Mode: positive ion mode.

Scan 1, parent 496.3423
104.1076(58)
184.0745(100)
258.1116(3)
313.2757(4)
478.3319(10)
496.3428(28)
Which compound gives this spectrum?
Fragments are those of a lysophosphatidylcholine. Mass fits LPC 16:0, C24H50NO7P, as [M+H]+. Observed at 468 s.
Peak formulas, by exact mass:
496.3428 C24H51NO7P+ precursor
478.3319 C24H49NO6P+ (H2O lost)
184.0745 C5H15NO4P+
104.1076 C5H14NO+

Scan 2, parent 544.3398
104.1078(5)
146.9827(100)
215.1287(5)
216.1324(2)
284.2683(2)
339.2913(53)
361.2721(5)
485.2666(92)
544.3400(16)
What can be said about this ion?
Likely formula C26H52NO7P ([M+Na]+, ion C26H52NNaO7P+). Confidence 0.99. Observed at 464 s.
Peak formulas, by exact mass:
544.3400 C26H52NNaO7P+ precursor
485.2666 C23H43NaO7P+ (C3H9N lost)
339.2913 C21H39O3+
215.1287 C11H19O4+
146.9827 C2H5NaO4P+
104.1078 C5H14NO+

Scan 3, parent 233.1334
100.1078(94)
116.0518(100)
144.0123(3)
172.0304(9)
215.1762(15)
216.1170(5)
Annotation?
No confident match or formula. Observed at 202 s.

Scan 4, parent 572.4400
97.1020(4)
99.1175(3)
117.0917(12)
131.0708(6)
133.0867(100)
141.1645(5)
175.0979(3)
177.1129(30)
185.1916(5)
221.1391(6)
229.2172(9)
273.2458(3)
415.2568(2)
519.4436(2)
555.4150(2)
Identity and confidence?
Likely formula C28H58O10 ([M+NH4]+, ion C28H62NO10+). Confidence 0.99. Observed at 358 s.
Peak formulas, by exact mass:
229.2172 C14H29O2+
221.1391 C10H21O5+
185.1916 C12H25O+
177.1129 C8H17O4+
141.1645 C10H21+
133.0867 C6H13O3+
131.0708 C6H11O3+
117.0917 C6H13O2+
Possible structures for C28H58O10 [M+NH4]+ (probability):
CCCCCCCCCCOCCOCCOCCOCCOCCOCCOCCOCCOCCO (0.50)
CC(C)CCCCCCCOCCOCCOCCOCCOCCOCCOCCOCCOCCO (0.05)
not listed (0.45)

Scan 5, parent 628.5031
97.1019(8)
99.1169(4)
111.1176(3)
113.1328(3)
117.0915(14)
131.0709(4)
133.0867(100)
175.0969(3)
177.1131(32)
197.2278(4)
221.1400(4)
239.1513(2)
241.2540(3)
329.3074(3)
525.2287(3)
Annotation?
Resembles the [M+NH4]+ spectrum of Polidocanol (CCCCCCCCCCCCOCCOCCOCCOCCOCCOCCOCCOCCOCCO, m/z 600.4681); the precursor differs by +C2H4. (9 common, 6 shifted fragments) Likely C32H66O10, observed as [M+NH4]+. Treat the relationship as a lead only. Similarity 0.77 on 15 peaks. Observed at 519 s.
Peak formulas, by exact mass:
329.3074 C20H41O3+
241.2540 C16H33O+
239.1513 C10H23O6+
221.1400 C10H21O5+
197.2278 C14H29+
177.1131 C8H17O4+
175.0969 C8H15O4+
133.0867 C6H13O3+
131.0709 C6H11O3+
117.0915 C6H13O2+
113.1328 C8H17+
111.1176 C8H15+
99.1169 C7H15+
97.1019 C7H13+

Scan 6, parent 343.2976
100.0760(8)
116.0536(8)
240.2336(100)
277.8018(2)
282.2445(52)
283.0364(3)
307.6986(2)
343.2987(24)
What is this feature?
The ion is C19H39N2O3+. Confidence 1.00. Observed at 257 s.
Peak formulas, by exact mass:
343.2987 C19H39N2O3+ precursor
282.2445 C17H32NO2+ (C2H7NO lost)
240.2336 C15H30NO+ (C4H9NO2 lost)
100.0760 C5H10NO+

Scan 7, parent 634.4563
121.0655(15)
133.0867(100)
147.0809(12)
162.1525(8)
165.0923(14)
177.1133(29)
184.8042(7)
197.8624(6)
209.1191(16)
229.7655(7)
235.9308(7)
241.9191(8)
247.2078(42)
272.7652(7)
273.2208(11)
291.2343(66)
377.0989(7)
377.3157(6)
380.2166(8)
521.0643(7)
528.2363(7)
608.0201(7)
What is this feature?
[M+NH4]+ of C33H60O10: Nonoxynol-9, CCCCCCCCCc1ccc(OCCOCCOCCOCCOCCOCCOCCOCCOCCO)cc1, or an isomer much like it. Confidence 0.96. Observed at 317 s.
Peak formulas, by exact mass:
291.2343 C19H31O2+
247.2078 C17H27O+
209.1191 C12H17O3+
177.1133 C8H17O4+
165.0923 C10H13O2+
147.0809 C10H11O+
133.0867 C6H13O3+
121.0655 C8H9O+
Possible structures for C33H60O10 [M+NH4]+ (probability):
Nonoxynol-9, CCCCCCCCCc1ccc(OCCOCCOCCOCCOCCOCCOCCOCCOCCO)cc1 (0.36)
CCC(C)CC(C)(CC)c1ccc(OCCOCCOCCOCCOCCOCCOCCOCCOCCO)cc1 (0.06)
CCC(C)CCC(CC)c1ccc(OCCOCCOCCOCCOCCOCCOCCOCCOCCO)cc1 (0.05)
CCCCCCC(C)(C)c1ccc(OCCOCCOCCOCCOCCOCCOCCOCCOCCO)cc1 (0.04)
not listed (0.49)

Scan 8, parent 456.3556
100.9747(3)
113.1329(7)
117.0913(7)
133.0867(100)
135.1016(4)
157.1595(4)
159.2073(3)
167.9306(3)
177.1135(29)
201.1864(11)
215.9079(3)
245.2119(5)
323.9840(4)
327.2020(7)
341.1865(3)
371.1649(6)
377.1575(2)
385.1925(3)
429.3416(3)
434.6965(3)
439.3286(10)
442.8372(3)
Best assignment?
Likely formula C22H46O8 ([M+NH4]+, ion C22H50NO8+). Likely class: Organooxygen compounds. Confidence 0.98. Observed at 285 s.
Peak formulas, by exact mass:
439.3286 C22H47O8+ (NH3 lost)
245.2119 C14H29O3+
201.1864 C12H25O2+
177.1135 C8H17O4+
157.1595 C10H21O+
133.0867 C6H13O3+
117.0913 C6H13O2+
113.1329 C8H17+
Possible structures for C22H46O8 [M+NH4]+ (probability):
CCCCCCCCOCCOCCOCCOCCOCCOCCOCCO (0.30)
CCCCC(CC)COCCOCCOCCOCCOCCOCCOCCO (0.04)
not listed (0.66)

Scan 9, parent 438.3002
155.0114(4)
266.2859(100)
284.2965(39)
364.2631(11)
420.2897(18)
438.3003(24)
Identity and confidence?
Lipid LPE O-16:1 (C21H44NO6P, [M+H]+), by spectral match. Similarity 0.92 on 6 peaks. Observed at 521 s.
Peak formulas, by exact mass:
438.3003 C21H45NO6P+ precursor
420.2897 C21H43NO5P+ (H2O lost)
284.2965 C18H38NO+ (C3H7O5P lost)
266.2859 C18H36N+ (C3H9O6P lost)
155.0114 C3H8O5P+

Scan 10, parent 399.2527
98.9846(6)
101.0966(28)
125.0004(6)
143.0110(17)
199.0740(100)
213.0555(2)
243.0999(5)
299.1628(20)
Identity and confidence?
C18H39O7P, seen as [M+H]+. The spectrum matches Tri(butoxyethyl)phosphate, CCCCOCCOP(=O)(OCCOCCCC)OCCOCCCC (MSI level 2). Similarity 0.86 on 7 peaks. Observed at 363 s.
Peak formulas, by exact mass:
299.1628 C12H28O6P+ from *OP(=O)(OCCOCCCC)OCCOCCCC
243.0999 C8H20O6P+ (C10H20O lost)
199.0740 C6H16O5P+
143.0110 C2H8O5P+
125.0004 C2H6O4P+
101.0966 C6H13O+ from *CCOCCCC
98.9846 H4O4P+

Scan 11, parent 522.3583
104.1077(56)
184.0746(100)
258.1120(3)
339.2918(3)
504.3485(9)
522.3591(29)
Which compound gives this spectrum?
Level 3: LPC 18:1 | C26H52NO7P | [M+H]+. Observed at 476 s.
Peak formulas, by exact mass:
522.3591 C26H53NO7P+ precursor
504.3485 C26H51NO6P+ (H2O lost)
184.0746 C5H15NO4P+
104.1077 C5H14NO+

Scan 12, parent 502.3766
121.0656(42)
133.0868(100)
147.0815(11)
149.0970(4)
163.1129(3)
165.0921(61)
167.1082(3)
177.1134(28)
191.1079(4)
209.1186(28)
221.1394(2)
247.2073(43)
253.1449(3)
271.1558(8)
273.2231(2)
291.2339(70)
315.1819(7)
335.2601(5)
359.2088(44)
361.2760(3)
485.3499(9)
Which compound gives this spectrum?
The ion is C27H52NO7+. Confidence 1.00. Observed at 417 s.
Peak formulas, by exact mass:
485.3499 C27H49O7+ (NH3 lost)
359.2088 C18H31O7+ (C9H21N lost)
315.1819 C16H27O6+ (C11H25NO lost)
271.1558 C14H23O5+
247.2073 C17H27O+
209.1186 C12H17O3+
165.0921 C10H13O2+
149.0970 C10H13O+
147.0815 C10H11O+
121.0656 C8H9O+

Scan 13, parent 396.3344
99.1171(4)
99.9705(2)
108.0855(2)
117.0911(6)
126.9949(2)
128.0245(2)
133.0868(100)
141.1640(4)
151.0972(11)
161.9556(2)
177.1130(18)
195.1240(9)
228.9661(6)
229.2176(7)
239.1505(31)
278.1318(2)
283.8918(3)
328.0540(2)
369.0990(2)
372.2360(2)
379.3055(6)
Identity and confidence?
Likely formula C20H42O6 ([M+NH4]+, ion C20H46NO6+). Likely class: Organooxygen compounds. Confidence 0.98. Observed at 383 s.
Peak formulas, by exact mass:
239.1505 C10H23O6+ (C10H23N lost)
195.1240 C8H19O5+
177.1130 C8H17O4+
151.0972 C6H15O4+
141.1640 C10H21+
133.0868 C6H13O3+
117.0911 C6H13O2+
Possible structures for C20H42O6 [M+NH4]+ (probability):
2-[2-[2-[2-(2-decoxyethoxy)ethoxy]ethoxy]ethoxy]ethanol, CCCCCCCCCCOCCOCCOCCOCCOCCO (0.46)
CCCCCC(C)CCCOCCOCCOCCOCCOCCO (0.05)
CCCCCCC(C)CCOCCOCCOCCOCCOCCO (0.05)
CC(C)CCCCCCCOCCOCCOCCOCCOCCO (0.04)
CCCCCCCC(C)COCCOCCOCCOCCOCCO (0.03)
not listed (0.37)

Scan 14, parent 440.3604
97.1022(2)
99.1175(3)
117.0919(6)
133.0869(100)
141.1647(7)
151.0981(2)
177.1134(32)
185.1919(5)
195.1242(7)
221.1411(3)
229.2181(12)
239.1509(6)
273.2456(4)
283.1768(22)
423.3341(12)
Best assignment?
Likely formula C22H46O7 ([M+NH4]+, ion C22H50NO7+). Confidence 1.00. Observed at 374 s.
Peak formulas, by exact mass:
423.3341 C22H47O7+ (NH3 lost)
283.1768 C12H27O7+ (C10H23N lost)
239.1509 C10H23O6+
229.2181 C14H29O2+
195.1242 C8H19O5+
185.1919 C12H25O+
177.1134 C8H17O4+
141.1647 C10H21+
133.0869 C6H13O3+
117.0919 C6H13O2+
Possible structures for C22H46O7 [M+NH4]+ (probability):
CCCCCCCCCCOCCOCCOCCOCCOCCOCCO (0.48)
CC(C)CCCCCCCOCCOCCOCCOCCOCCOCCO (0.05)
not listed (0.47)

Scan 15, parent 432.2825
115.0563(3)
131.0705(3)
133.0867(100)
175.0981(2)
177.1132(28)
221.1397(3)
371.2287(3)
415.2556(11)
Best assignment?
[M+NH4]+ of C18H38O10: Nonaethylene glycol, OCCOCCOCCOCCOCCOCCOCCOCCOCCO. Likely class: Organooxygen compounds. Confidence 0.91. Observed at 139 s.
Peak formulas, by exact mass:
415.2556 C18H39O10+ (NH3 lost)
177.1132 C8H17O4+ from *CCOCCOCCOCCO
133.0867 C6H13O3+ from *CCOCCOCCO
Possible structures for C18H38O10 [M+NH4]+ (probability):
Nonaethylene glycol, OCCOCCOCCOCCOCCOCCOCCOCCOCCO (0.91)
not listed (0.09)

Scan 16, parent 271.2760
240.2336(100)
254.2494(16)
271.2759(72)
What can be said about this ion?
Likely formula C16H34N2O ([M+H]+, ion C16H35N2O+). Confidence 0.99. Observed at 344 s.
Peak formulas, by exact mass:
271.2759 C16H35N2O+ precursor
254.2494 C16H32NO+ (NH3 lost)
240.2336 C15H30NO+ (CH5N lost)
Possible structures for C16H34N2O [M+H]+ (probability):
N-[3-(methylamino)propyl]dodecanamide, CCCCCCCCCCCC(=O)NCCCNC (0.08)
N-(3-aminopropyl)-N-methyldodecanamide, CCCCCCCCCCCC(=O)N(C)CCCN (0.06)
not listed (0.86)

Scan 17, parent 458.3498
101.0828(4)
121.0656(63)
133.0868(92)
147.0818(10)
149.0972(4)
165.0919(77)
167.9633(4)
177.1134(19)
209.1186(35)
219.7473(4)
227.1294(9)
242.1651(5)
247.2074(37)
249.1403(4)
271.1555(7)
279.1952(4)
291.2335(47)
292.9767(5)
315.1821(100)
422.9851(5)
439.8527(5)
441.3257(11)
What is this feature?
Likely formula C25H44O6 ([M+NH4]+, ion C25H48NO6+). Confidence 0.99. Observed at 432 s.
Peak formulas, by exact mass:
315.1821 C16H27O6+ (C9H21N lost)
271.1555 C14H23O5+ (C11H25NO lost)
247.2074 C17H27O+
227.1294 C12H19O4+
209.1186 C12H17O3+
165.0919 C10H13O2+
149.0972 C10H13O+
147.0818 C10H11O+
121.0656 C8H9O+
Possible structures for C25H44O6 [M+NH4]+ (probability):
CCCCCCC(C)(C)c1ccc(OCCOCCOCCOCCOCCO)cc1 (0.43)
CCCCCCCCCc1ccc(OCCOCCOCCOCCOCCO)cc1 (0.11)
CCCCCC(C)(CC)c1ccc(OCCOCCOCCOCCOCCO)cc1 (0.04)
CCC(C)CCC(CC)c1ccc(OCCOCCOCCOCCOCCO)cc1 (0.04)
not listed (0.38)

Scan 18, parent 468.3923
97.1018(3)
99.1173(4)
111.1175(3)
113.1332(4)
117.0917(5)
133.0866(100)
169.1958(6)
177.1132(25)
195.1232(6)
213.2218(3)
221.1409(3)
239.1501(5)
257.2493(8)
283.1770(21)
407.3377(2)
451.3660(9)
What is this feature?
Likely formula C24H50O7 ([M+NH4]+, ion C24H54NO7+). Confidence 1.00. Observed at 453 s.
Peak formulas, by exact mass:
451.3660 C24H51O7+ (NH3 lost)
283.1770 C12H27O7+ (C12H27N lost)
257.2493 C16H33O2+
239.1501 C10H23O6+
195.1232 C8H19O5+
169.1958 C12H25+
117.0917 C6H13O2+
99.1173 C7H15+
Possible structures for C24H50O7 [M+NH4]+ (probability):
Hexaethylene glycol monododecyl ether, CCCCCCCCCCCCOCCOCCOCCOCCOCCOCCO (0.55)
not listed (0.45)

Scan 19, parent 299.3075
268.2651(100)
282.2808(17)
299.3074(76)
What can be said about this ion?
Likely formula C18H38N2O ([M+H]+, ion C18H39N2O+). Confidence 1.00. Observed at 437 s.
Peak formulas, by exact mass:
299.3074 C18H39N2O+ precursor
282.2808 C18H36NO+ (NH3 lost)
268.2651 C17H34NO+ (CH5N lost)
Possible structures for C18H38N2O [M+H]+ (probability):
N-[3-(methylamino)propyl]tetradecanamide, CCCCCCCCCCCCCC(=O)NCCCNC (0.44)
not listed (0.56)

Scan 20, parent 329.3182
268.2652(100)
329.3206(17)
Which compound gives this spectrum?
The ion is C19H41N2O2+. Confidence 0.94. Observed at 414 s.
Peak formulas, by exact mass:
329.3206 C19H41N2O2+ precursor
268.2652 C17H34NO+ (C2H7NO lost)
Possible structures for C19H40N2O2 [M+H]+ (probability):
N,N-dimethyl-3-(tetradecanoylamino)propan-1-amine oxide, CCCCCCCCCCCCCC(=O)NCCC[N+](C)(C)[O-] (0.30)
not listed (0.70)

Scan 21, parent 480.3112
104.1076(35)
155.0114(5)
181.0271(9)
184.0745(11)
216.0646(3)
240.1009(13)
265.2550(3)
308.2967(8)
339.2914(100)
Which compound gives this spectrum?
The ion is C23H47NO7P+. Confidence 1.00. Observed at 490 s.
Peak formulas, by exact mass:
339.2914 C21H39O3+ (C2H8NO4P lost)
308.2967 C20H38NO+ (C3H9O6P lost)
240.1009 C8H19NO5P+
184.0745 C5H15NO4P+
181.0271 C5H10O5P+
155.0114 C3H8O5P+
104.1076 C5H14NO+

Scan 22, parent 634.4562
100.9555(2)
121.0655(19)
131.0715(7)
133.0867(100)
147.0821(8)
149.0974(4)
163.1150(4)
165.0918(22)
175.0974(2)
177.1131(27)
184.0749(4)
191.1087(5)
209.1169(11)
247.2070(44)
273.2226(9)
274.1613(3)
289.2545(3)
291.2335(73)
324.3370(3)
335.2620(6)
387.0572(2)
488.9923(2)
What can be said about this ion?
[M+NH4]+ of C33H60O10: Nonoxynol-9, CCCCCCCCCc1ccc(OCCOCCOCCOCCOCCOCCOCCOCCOCCO)cc1, or an isomer much like it. Confidence 0.99. Observed at 422 s.
Peak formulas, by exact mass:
291.2335 C19H31O2+
273.2226 C19H29O+
247.2070 C17H27O+
191.1087 C12H15O2+
177.1131 C8H17O4+
165.0918 C10H13O2+
149.0974 C10H13O+
147.0821 C10H11O+
133.0867 C6H13O3+
131.0715 C6H11O3+
121.0655 C8H9O+
Possible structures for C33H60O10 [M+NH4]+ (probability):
Nonoxynol-9, CCCCCCCCCc1ccc(OCCOCCOCCOCCOCCOCCOCCOCCOCCO)cc1 (0.37)
CCC(C)CC(C)(CC)c1ccc(OCCOCCOCCOCCOCCOCCOCCOCCOCCO)cc1 (0.06)
CCC(C)CCC(CC)c1ccc(OCCOCCOCCOCCOCCOCCOCCOCCOCCO)cc1 (0.05)
CCCCCCC(C)(C)c1ccc(OCCOCCOCCOCCOCCOCCOCCOCCOCCO)cc1 (0.04)
not listed (0.48)

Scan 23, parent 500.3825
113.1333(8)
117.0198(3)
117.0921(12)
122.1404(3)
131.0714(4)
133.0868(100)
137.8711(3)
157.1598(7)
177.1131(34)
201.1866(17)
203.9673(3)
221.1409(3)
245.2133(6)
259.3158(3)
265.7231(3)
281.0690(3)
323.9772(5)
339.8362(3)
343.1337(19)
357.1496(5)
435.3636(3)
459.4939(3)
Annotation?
Likely formula C24H50O9 ([M+NH4]+, ion C24H54NO9+). Likely class: Organooxygen compounds. Confidence 0.96. Observed at 272 s.
Peak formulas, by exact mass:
245.2133 C14H29O3+
201.1866 C12H25O2+
177.1131 C8H17O4+
157.1598 C10H21O+
133.0868 C6H13O3+
117.0921 C6H13O2+
113.1333 C8H17+
Possible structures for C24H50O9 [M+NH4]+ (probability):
CCCCCCCCOCCOCCOCCOCCOCCOCCOCCOCCO (0.47)
CCCCC(CC)COCCOCCOCCOCCOCCOCCOCCOCCO (0.09)
not listed (0.44)

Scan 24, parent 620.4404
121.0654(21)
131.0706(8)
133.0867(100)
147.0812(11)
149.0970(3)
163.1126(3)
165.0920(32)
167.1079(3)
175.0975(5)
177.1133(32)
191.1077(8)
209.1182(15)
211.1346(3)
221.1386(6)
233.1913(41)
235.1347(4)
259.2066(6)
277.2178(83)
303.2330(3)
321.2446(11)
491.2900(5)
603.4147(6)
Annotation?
Likely formula C32H58O10 ([M+NH4]+, ion C32H62NO10+). Confidence 1.00. Observed at 352 s.
Peak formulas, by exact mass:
603.4147 C32H59O10+ (NH3 lost)
321.2446 C20H33O3+
277.2178 C18H29O2+
259.2066 C18H27O+
235.1347 C14H19O3+
233.1913 C16H25O+
209.1182 C12H17O3+
191.1077 C12H15O2+
177.1133 C8H17O4+
175.0975 C8H15O4+
165.0920 C10H13O2+
147.0812 C10H11O+
133.0867 C6H13O3+
131.0706 C6H11O3+
121.0654 C8H9O+
Possible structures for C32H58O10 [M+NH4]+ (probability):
Igepal CA, CC(C)(C)CC(C)(C)c1ccc(OCCOCCOCCOCCOCCOCCOCCOCCOCCO)cc1 (0.44)
CCCCCCCCc1ccc(OCCOCCOCCOCCOCCOCCOCCOCCOCCO)cc1 (0.14)
not listed (0.42)

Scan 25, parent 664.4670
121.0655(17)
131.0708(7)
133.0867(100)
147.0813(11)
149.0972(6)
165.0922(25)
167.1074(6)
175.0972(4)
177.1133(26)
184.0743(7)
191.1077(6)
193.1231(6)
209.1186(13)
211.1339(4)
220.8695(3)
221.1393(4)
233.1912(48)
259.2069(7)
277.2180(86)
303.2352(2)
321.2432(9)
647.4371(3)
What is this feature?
Likely formula C34H62O11 ([M+NH4]+, ion C34H66NO11+). Confidence 0.97. Observed at 347 s.
Peak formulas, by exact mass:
277.2180 C18H29O2+
259.2069 C18H27O+
233.1912 C16H25O+
221.1393 C10H21O5+
211.1339 C12H19O3+
209.1186 C12H17O3+
193.1231 C12H17O2+
191.1077 C12H15O2+
177.1133 C8H17O4+
175.0972 C8H15O4+
167.1074 C10H15O2+
165.0922 C10H13O2+
149.0972 C10H13O+
147.0813 C10H11O+
133.0867 C6H13O3+
131.0708 C6H11O3+
121.0655 C8H9O+
Possible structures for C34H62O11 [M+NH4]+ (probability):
Oxtoxynol-10, CC(C)(C)CC(C)(C)c1ccc(OCCOCCOCCOCCOCCOCCOCCOCCOCCOCCO)cc1 (0.47)
CCCCCCCCc1ccc(OCCOCCOCCOCCOCCOCCOCCOCCOCCOCCO)cc1 (0.09)
CCCCCC(C)(C)c1ccc(OCCOCCOCCOCCOCCOCCOCCOCCOCCOCCO)cc1 (0.03)
not listed (0.41)

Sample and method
Species: Homo sapiens
Acquired on: LTQ Orbitrap Velos
Study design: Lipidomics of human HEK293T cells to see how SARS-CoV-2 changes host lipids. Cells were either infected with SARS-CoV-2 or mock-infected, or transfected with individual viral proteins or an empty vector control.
Sample metadata: strain: HEK293T; material: cells; treatment: viral protein NSP9 plasmid; time: 48 h
Data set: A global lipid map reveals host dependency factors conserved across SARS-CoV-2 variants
